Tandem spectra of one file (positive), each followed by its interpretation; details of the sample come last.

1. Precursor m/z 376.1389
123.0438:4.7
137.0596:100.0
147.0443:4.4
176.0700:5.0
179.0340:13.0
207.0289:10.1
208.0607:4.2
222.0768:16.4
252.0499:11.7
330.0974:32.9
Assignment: Ion formula C19H22NO7+; adduct and structure open. Estimated probability 0.91. tR 256 s.

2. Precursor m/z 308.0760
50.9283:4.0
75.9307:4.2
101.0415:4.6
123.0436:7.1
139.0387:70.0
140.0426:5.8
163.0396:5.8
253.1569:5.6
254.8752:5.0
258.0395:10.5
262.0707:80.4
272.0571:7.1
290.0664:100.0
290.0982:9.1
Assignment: Fragment formulas: 290.0664 C14H12NO6+, 262.0707 C13H12NO5+. C14H14NO7+; most likely C14H13NO7 as [M+H]+. No structure assigned. Estimated probability 0.98. tR 268 s.
Chance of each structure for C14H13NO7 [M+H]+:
15% Narciclasine, O=C1NC2C(=CC(O)C(O)C2O)c2cc3c(c(O)c21)OCO3
5% O=c1[nH]c2c(c3cc4c(c(O)c13)OCO4)C(O)C(O)C(O)C2
80% other

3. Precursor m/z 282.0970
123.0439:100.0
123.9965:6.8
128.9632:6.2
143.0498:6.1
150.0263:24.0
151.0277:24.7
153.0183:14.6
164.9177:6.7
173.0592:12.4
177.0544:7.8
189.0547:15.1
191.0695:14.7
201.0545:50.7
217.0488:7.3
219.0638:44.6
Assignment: Assigned ions: 219.0638 C12H11O4+, 201.0545 C12H9O3+, 123.0439 C7H7O2+. C13H16NO6+; most likely C13H12O6 as [M+NH4]+. No structure assigned. Estimated probability 0.90. tR 272 s.

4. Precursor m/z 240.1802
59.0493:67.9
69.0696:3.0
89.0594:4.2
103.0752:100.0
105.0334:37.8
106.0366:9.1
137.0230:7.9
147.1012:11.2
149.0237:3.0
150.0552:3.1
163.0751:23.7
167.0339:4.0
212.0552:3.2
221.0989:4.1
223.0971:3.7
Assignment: Fragment formulas: 103.0752 C5H11O2+, 59.0493 C3H7O+. [M+NH4]+ of C10H22O5: Tetraglyme, COCCOCCOCCOCCOC. Class: Organooxygen compounds. Estimated probability 0.95. tR 275 s.
Chance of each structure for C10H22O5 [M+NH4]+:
95% Tetraglyme, COCCOCCOCCOCCOC
5% other

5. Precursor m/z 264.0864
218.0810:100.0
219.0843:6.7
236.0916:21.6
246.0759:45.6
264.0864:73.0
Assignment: C13H14NO5+; most likely C13H13NO5 as [M+H]+. No structure assigned. Estimated probability 0.88. tR 278 s.

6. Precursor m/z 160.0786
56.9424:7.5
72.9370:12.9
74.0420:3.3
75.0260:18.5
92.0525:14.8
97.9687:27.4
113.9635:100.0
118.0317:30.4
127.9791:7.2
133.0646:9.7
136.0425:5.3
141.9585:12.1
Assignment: Unassigned. tR 278 s.

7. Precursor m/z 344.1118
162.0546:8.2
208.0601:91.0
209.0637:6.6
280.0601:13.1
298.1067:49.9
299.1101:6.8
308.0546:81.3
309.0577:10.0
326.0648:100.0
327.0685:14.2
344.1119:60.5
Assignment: Unassigned. tR 278 s.

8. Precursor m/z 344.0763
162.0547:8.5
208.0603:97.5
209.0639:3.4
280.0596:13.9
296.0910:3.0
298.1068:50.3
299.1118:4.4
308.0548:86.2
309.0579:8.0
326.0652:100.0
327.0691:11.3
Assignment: Fragments: 326.0652 C17H12NO6+, 308.0548 C17H10NO5+, 280.0596 C16H10NO4+, 208.0603 C10H10NO4+, 162.0547 C9H8NO2+. C17H14NO7+; most likely C17H13NO7 as [M+H]+. No structure assigned. Estimated probability 0.90. tR 279 s.

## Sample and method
Organisms in the study include: Bacteria, Fungi
MS platform: Q Exactive Plus
Extract: 50% methanol soak
Material: wood shavings extract
Method: reverse phase LC-MS/MS, Q Exactive Plus
Title: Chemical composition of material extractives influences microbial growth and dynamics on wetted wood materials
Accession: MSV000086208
